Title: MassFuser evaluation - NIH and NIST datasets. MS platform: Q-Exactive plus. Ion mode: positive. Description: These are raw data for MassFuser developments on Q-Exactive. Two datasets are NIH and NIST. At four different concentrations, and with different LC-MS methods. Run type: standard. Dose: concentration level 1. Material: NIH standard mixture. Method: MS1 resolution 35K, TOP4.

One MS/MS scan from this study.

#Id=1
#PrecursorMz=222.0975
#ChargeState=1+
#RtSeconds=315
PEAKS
- mz 58.0656 | i 14 | ion C3H8N+
- mz 87.0442 | i 26 | ion C4H7O2+
- mz 119.0491 | i 17
- mz 126.0549 | i 30 | ion C6H8NO2+
- mz 138.0551 | i 100 | ion C7H8NO2+
- mz 144.0653 | i 25 | ion C6H10NO3+
- mz 163.0391 | i 15
- mz 168.0657 | i 19 | ion C8H10NO3+
- mz 176.9808 | i 17
- mz 178.1222 | i 11
- mz 180.9845 | i 6
- mz 186.0766 | i 12 | ion C8H12NO4+
- mz 199.9968 | i 19
- mz 204.0866 | i 15 | ion C8H14NO5+
Result: C8H16NO6+; most likely C8H15NO6 as [M+H]+. No structure assigned. Likely class: Organooxygen compounds. Confidence 0.90.
Possible structures for C8H15NO6 [M+H]+ (probability): N-acetylglucosamine, CC(=O)NC1C(O)OC(CO)C(O)C1O: 28%; N-Acetyl-D-Mannosamine, CC(=O)NC(C=O)C(O)C(O)C(O)CO: 11%; not listed: 61%
